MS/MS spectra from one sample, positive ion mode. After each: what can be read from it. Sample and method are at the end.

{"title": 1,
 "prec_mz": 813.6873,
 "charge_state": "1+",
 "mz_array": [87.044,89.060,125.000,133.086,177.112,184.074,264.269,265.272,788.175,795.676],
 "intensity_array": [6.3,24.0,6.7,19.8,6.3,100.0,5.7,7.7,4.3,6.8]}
[M+H]+ of SM 42:2;O2, C47H93N2O6P. Eluted at 9.2 min. Energy setting: 35.
Peaks: 795.676 = C47H92N2O5P+ (loss of H2O); 264.269 = C18H34N+; 184.074 = C5H15NO4P+; 125.000 = C2H6O4P+; 87.044 = C4H7O2+

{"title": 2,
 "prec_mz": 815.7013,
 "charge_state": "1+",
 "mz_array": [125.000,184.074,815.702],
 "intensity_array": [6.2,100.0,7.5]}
Lipid: SM 42:1;O2 (C47H95N2O6P, [M+H]+). Sum composition; the individual chains are not resolved. Eluted at 9.2 min. Energy setting: 35.
Peaks: 815.702 = C47H96N2O6P+ (precursor); 184.074 = C5H15NO4P+; 125.000 = C2H6O4P+

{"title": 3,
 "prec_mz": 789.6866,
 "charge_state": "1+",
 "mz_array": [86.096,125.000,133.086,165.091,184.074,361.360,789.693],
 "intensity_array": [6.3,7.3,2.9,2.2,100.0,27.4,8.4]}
C45H94N2O6P+; most likely C45H93N2O6P as [M+H]+. No structure assigned. Likely class: Sphingolipids. Eluted at 9.2 min. Energy setting: 35.
Peaks: 789.693 = C45H94N2O6P+ (precursor); 184.074 = C5H15NO4P+; 125.000 = C2H6O4P+; 86.096 = C5H12N+

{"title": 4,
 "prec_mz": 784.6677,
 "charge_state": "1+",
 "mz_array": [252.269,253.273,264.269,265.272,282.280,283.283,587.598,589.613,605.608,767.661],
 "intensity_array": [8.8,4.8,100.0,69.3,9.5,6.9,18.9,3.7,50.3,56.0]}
HexCer 18:1;O2/22:0, C46H89NO8, [M+H]+; hexosylceramide by its class-specific fragments. Double-bond positions are not determined. Eluted at 9.2 min. Energy setting: 35.
Peaks: 282.280 = C18H36NO+; 264.269 = C18H34N+; 252.269 = C17H34N+

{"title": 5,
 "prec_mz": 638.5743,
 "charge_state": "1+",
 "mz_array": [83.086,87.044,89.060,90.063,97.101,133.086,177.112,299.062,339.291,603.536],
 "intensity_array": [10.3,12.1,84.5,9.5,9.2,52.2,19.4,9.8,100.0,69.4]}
C39H76NO5+; most likely C39H72O5 as [M+NH4]+. No structure assigned. Likely class: Glycerolipids. Eluted at 9.2 min. Energy setting: 35.
Peaks: 603.536 = C39H71O4+ (loss of H2O + NH3); 339.291 = C21H39O3+; 97.101 = C7H13+; 87.044 = C4H7O2+; 83.086 = C6H11+

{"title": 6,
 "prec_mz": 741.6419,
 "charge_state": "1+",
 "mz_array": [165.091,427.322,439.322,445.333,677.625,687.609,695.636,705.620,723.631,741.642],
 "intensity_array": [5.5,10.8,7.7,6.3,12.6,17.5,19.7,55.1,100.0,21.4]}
Best ion formula, uncertain: C48H85O5+. Eluted at 9.3 min. Energy setting: 35.
Peaks: 741.642 = C48H85O5+ (precursor); 723.631 = C48H83O4+ (loss of H2O); 705.620 = C48H81O3+ (loss of 2 H2O); 695.636 = C47H83O3+ (loss of CH2O2); 687.609 = C48H79O2+ (loss of 3 H2O); 677.625 = C47H81O2+ (loss of CH2O2 + H2O); 445.333 = C28H45O4+; 427.322 = C28H43O3+; 165.091 = C10H13O2+

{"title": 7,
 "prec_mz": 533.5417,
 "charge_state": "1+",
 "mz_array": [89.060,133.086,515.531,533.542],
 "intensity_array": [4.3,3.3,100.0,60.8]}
Ion formula C35H69N2O+; adduct and structure open. Likely class: Fatty Acyls. Eluted at 9.3 min. Energy setting: 35.
Peaks: 533.542 = C35H69N2O+ (precursor); 515.531 = C35H67N2+ (loss of H2O)

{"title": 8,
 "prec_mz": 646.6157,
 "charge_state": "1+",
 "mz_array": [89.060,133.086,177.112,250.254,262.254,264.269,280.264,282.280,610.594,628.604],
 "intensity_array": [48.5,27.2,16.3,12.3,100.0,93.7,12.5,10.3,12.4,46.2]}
[M+H]+ of Cer 42:3;O2, C42H79NO3. Eluted at 9.3 min. Energy setting: 35.
Peaks: 628.604 = C42H78NO2+ (loss of H2O); 610.594 = C42H76NO+ (loss of 2 H2O); 282.280 = C18H36NO+; 280.264 = C18H34NO+; 264.269 = C18H34N+; 262.254 = C18H32N+; 250.254 = C17H32N+

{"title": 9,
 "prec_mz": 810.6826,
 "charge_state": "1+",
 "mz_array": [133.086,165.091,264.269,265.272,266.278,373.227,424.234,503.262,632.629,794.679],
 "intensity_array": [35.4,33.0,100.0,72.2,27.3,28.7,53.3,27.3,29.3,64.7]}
Level 3: HexCer 18:1;O2/24:1 | C48H91NO8 | [M+H]+. Eluted at 9.3 min. Energy setting: 35.
Peaks: 264.269 = C18H34N+; 165.091 = C10H13O2+

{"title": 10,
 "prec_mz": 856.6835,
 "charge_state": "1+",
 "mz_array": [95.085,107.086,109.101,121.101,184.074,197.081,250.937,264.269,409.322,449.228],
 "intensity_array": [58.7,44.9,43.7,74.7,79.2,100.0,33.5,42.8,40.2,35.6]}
Level 4: C49H95NO8P+. Eluted at 9.3 min. Energy setting: 35.
Peaks: 264.269 = C18H34N+; 197.081 = C10H13O4+; 184.074 = C5H15NO4P+; 121.101 = C9H13+; 109.101 = C8H13+; 107.086 = C8H11+; 95.085 = C7H11+

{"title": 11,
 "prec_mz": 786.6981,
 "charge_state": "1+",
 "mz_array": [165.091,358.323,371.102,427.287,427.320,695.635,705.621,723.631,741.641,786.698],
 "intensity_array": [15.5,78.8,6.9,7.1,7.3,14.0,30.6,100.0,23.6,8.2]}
Ion formula C50H92NO5+; adduct and structure open. Eluted at 9.4 min. Energy setting: 35.
Peaks: 786.698 = C50H92NO5+ (precursor); 741.641 = C48H85O5+ (loss of C2H7N); 723.631 = C48H83O4+ (loss of C2H9NO); 705.621 = C48H81O3+ (loss of C2H11NO2); 695.635 = C47H83O3+ (loss of C3H9NO2); 427.320 = C28H43O3+; 358.323 = C25H42O+•; 165.091 = C10H13O2+

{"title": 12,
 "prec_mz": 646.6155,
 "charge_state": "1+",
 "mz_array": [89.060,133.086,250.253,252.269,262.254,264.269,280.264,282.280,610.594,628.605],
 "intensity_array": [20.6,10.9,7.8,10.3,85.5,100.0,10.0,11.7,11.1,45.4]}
[M+H]+ of Cer 42:3;O2, C42H79NO3. Eluted at 9.4 min. Energy setting: 35.
Peaks: 628.605 = C42H78NO2+ (loss of H2O); 610.594 = C42H76NO+ (loss of 2 H2O); 282.280 = C18H36NO+; 280.264 = C18H34NO+; 264.269 = C18H34N+; 262.254 = C18H32N+; 252.269 = C17H34N+; 250.253 = C17H32N+

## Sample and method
Source: Homo sapiens
Mass spectrometer: Obitrap ID-X Tribrid
Clinical group: deceased body donor
Material: tibial bone
Decomposition stage: Skeletonised
Time: 219 days post-mortem
Method: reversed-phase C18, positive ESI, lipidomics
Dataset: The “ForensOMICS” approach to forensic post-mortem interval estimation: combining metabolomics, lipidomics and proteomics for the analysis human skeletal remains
